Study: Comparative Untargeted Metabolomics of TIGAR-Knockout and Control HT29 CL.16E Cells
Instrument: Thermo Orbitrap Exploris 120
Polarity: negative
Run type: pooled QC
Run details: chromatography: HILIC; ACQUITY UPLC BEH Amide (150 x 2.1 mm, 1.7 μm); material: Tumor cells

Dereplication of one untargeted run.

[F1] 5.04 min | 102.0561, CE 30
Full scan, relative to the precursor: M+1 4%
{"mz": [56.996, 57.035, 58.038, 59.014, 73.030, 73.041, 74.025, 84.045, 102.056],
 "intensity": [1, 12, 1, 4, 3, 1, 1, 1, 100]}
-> Ion formula C4H8NO2-; adduct and structure open. May be an in-source fragment.
Peaks:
- 102.056 = precursor
- 84.045 = C4H6NO- loss of H2O
- 74.025 = C2H4NO2- loss of C2H4
- 73.030 = C3H5O2- loss of CH3N
- 59.014 = C2H3O2- loss of C2H5N
- 57.035 = C3H5O- loss of CH3NO

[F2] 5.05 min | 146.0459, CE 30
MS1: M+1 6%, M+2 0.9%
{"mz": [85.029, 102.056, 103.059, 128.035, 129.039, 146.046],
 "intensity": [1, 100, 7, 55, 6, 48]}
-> Ion formula C5H8NO4-; adduct and structure open. Likely class: Carboxylic acids and derivatives.
Peaks:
- 146.046 = precursor
- 128.035 = C5H6NO3- loss of H2O
- 102.056 = C4H8NO2- loss of CO2

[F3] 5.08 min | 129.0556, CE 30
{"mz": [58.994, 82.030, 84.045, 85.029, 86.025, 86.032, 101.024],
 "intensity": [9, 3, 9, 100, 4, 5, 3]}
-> Ion formula C6H9O3-; adduct and structure open.
Peaks:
- 85.029 = C4H5O2- loss of C2H4O

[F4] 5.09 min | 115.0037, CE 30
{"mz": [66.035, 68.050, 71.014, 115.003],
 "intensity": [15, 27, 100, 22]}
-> Ion formula C4H3O4-; adduct and structure open.
Peaks:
- 115.003 = precursor
- 71.014 = C3H3O2- loss of CO2

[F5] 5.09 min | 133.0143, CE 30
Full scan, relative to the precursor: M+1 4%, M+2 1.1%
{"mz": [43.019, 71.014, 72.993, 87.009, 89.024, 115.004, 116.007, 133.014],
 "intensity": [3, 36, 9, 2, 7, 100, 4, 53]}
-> Putatively Malic acid (C4H6O5, [M-H]-): O=C(O)CC(O)C(=O)O. Compound class: Organic acids and derivatives / Hydroxy acids and derivatives.
Peaks:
- 133.014 = precursor
- 115.004 = C4H3O4- loss of H2O
- 89.024 = C3H5O3- loss of CO2
- 87.009 = C3H3O3- loss of CH2O2
- 72.993 = C2HO3- loss of C2H4O2
- 71.014 = C3H3O2- loss of CH2O3
- 43.019 = C2H3O- loss of C2H2O4

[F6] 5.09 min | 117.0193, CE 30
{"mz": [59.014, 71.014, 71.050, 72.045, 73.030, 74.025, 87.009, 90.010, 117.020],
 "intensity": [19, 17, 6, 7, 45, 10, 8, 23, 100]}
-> Ion formula C4H5O4-; adduct and structure open.
Peaks:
- 117.020 = precursor
- 87.009 = C3H3O3- loss of CH2O
- 73.030 = C3H5O2- loss of CO2
- 71.014 = C3H3O2- loss of CH2O2
- 59.014 = C2H3O2- loss of C2H2O2

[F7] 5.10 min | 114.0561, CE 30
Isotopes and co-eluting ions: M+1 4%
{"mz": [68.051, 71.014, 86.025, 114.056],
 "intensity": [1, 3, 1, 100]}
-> Ion formula C5H8NO2-; adduct and structure open.
Peaks:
- 114.056 = precursor
- 86.025 = C3H4NO2- loss of C2H4
- 71.014 = C3H3O2- loss of C2H5N
- 68.051 = C4H6N- loss of CH2O2

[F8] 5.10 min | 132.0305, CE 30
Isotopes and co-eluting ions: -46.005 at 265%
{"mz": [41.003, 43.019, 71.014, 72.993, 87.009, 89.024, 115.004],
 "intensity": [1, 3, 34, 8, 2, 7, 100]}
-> Ion formula C4H6NO4-; adduct and structure open. Likely class: Carboxylic acids and derivatives.
Peaks:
- 115.004 = C4H3O4- loss of NH3
- 89.024 = C3H5O3- loss of HNCO
- 72.993 = C2HO3- loss of C2H5NO
- 71.014 = C3H3O2- loss of CH3NO2

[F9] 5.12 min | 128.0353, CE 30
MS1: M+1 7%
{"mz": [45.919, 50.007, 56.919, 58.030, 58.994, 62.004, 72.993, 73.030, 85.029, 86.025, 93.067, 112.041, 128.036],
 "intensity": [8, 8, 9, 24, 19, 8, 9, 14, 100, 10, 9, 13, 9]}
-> Ion formula C5H6NO3-; adduct and structure open.
Peaks:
- 128.036 = precursor
- 86.025 = C3H4NO2- loss of C2H2O
- 85.029 = C4H5O2- loss of HNCO
- 73.030 = C3H5O2- loss of C2HNO
- 72.993 = C2HO3- loss of C3H5N
- 62.004 = C4N- loss of CH6O3
- 58.030 = C2H4NO- loss of C3H2O2

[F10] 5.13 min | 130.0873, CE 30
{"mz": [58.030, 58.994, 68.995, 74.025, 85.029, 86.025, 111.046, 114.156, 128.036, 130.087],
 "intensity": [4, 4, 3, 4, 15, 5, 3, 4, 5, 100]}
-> Ion formula C6H12NO2-; adduct and structure open.
Peaks:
- 130.087 = precursor
- 86.025 = C3H4NO2- loss of C3H8
- 85.029 = C4H5O2- loss of C2H7N
- 74.025 = C2H4NO2- loss of C4H8
- 58.030 = C2H4NO- loss of C4H8O

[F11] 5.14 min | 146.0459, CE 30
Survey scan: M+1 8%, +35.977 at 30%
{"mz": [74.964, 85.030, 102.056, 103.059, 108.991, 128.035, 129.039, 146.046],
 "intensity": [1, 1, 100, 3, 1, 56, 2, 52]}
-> Ion formula C5H8NO4-; adduct and structure open. Likely class: Carboxylic acids and derivatives.
Peaks:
- 146.046 = precursor
- 128.035 = C5H6NO3- loss of H2O
- 102.056 = C4H8NO2- loss of CO2

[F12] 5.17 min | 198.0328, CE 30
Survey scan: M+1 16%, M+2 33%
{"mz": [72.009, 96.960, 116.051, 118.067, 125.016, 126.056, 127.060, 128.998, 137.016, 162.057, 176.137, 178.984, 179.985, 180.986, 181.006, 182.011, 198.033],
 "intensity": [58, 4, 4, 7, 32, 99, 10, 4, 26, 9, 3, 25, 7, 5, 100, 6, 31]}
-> Ion C9H9ClNO2-, likely [M-H]- of C9H10ClNO2; structure open. Likely class: Carboxylic acids and derivatives.
Possible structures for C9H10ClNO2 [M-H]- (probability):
- 2-Chloro-phenylalanine, NC(Cc1ccccc1Cl)C(=O)O, p=0.59
- 3-chloro-phenylalanine, NC(Cc1cccc(Cl)c1)C(=O)O, p=0.04
- something else, p=0.37
Peaks:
- 198.033 = precursor
- 181.006 = C9H6ClO2- loss of NH3
- 162.057 = C9H8NO2- loss of HCl
- 137.016 = C8H6Cl- loss of CH3NO2
- 126.056 = C6H8NO2- loss of C3HCl
- 125.016 = C7H6Cl- loss of C2H3NO2
- 118.067 = C8H8N- loss of CHClO2
- 116.051 = C8H6N- loss of CH3ClO2
- 72.009 = C2H2NO2-

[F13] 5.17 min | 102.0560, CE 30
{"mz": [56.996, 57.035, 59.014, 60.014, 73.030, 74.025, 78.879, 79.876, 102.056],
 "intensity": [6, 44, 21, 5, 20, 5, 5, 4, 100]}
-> Ion formula C4H8NO2-; adduct and structure open. May be an in-source fragment.
Peaks:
- 102.056 = precursor
- 74.025 = C2H4NO2- loss of C2H4
- 73.030 = C3H5O2- loss of CH3N
- 59.014 = C2H3O2- loss of C2H5N
- 57.035 = C3H5O- loss of CH3NO

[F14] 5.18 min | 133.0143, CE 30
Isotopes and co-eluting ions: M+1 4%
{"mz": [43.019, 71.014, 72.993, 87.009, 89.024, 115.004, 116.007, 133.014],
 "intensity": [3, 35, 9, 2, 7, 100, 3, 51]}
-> [M-H]- of Malic acid (C4H6O5); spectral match. C(O)(CC(=O)O)C(=O)O. Class: Hydroxy acids and derivatives.
Peaks:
- 133.014 = precursor
- 115.004 = C4H3O4- loss of H2O
- 89.024 = C3H5O3- loss of CO2
- 87.009 = C3H3O3- loss of CH2O2
- 72.993 = C2HO3- loss of C2H4O2
- 71.014 = C3H3O2- loss of CH2O3
- 43.019 = C2H3O- loss of C2H2O4

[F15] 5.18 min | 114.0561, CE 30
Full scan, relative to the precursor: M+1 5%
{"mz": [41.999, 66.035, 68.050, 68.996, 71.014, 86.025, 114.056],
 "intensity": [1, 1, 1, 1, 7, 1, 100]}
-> Ion formula C5H8NO2-; adduct and structure open.
Peaks:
- 114.056 = precursor
- 86.025 = C3H4NO2- loss of C2H4
- 71.014 = C3H3O2- loss of C2H5N
- 68.050 = C4H6N- loss of CH2O2
- 66.035 = C4H4N- loss of CH4O2
- 41.999 = CNO- loss of C4H8O

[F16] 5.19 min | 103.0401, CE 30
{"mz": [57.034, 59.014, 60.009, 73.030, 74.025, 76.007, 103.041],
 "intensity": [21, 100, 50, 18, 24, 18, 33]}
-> Ion formula C4H7O3-; adduct and structure open.
Peaks:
- 103.041 = precursor
- 73.030 = C3H5O2- loss of CH2O
- 59.014 = C2H3O2- loss of C2H4O
- 57.034 = C3H5O- loss of CH2O2

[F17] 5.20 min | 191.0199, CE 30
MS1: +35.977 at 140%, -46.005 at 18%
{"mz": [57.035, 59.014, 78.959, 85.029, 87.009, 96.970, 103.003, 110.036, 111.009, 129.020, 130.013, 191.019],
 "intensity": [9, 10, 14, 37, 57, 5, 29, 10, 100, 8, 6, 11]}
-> Putatively Citric acid (C6H8O7, [M-H]-): C(C(=O)O)C(O)(CC(=O)O)C(=O)O. (Organic acids and derivatives / Carboxylic acids and derivatives).
Peaks:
- 191.019 = precursor
- 129.020 = C5H5O4- loss of CH2O3
- 111.009 = C5H3O3- loss of CH4O4
- 87.009 = C3H3O3-
- 85.029 = C4H5O2-
- 59.014 = C2H3O2- acetate or sugar cross-ring ion
- 57.035 = C3H5O-

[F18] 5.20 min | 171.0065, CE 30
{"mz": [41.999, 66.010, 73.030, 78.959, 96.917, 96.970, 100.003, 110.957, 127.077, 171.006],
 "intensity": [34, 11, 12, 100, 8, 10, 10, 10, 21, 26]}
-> Ion formula C3H8O6P-; adduct and structure open. May be an in-source fragment.
Peaks:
- 171.006 = precursor
- 96.970 = H2O4P- loss of C3H6O2
- 78.959 = O3P- loss of C3H8O3
- 73.030 = C3H5O2- loss of H3PO4

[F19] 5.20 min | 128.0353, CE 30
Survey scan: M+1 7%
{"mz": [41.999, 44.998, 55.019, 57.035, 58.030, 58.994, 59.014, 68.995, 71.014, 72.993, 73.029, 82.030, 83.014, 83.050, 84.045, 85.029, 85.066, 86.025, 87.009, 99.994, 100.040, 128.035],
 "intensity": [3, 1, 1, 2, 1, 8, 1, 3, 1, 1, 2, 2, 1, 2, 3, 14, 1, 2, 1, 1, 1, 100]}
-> Ion formula C5H6NO3-; adduct and structure open.
Peaks:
- 128.035 = precursor
- 100.040 = C4H6NO2- loss of CO
- 87.009 = C3H3O3- loss of C2H3N
- 86.025 = C3H4NO2- loss of C2H2O
- 85.029 = C4H5O2- loss of HNCO
- 84.045 = C4H6NO- loss of CO2
- 83.014 = C4H3O2- loss of CH3NO
- 82.030 = C4H4NO- loss of CH2O2
- 73.029 = C3H5O2- loss of C2HNO
- 72.993 = C2HO3- loss of C3H5N
- 71.014 = C3H3O2- loss of C2H3NO
- 59.014 = C2H3O2- loss of C3H3NO
- 58.030 = C2H4NO- loss of C3H2O2
- 57.035 = C3H5O- loss of C2HNO2
- 55.019 = C3H3O- loss of C2H3NO2
- 44.998 = CHO2- loss of C4H5NO
- 41.999 = CNO- loss of C4H6O2

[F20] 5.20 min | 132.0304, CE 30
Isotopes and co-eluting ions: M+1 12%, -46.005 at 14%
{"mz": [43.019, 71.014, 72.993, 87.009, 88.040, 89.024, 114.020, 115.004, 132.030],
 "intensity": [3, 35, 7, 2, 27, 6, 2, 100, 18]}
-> Ion formula C4H6NO4-; adduct and structure open. Likely class: Carboxylic acids and derivatives.
Peaks:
- 132.030 = precursor
- 115.004 = C4H3O4- loss of NH3
- 89.024 = C3H5O3- loss of HNCO
- 88.040 = C3H6NO2- loss of CO2
- 72.993 = C2HO3- loss of C2H5NO
- 71.014 = C3H3O2- loss of CH3NO2
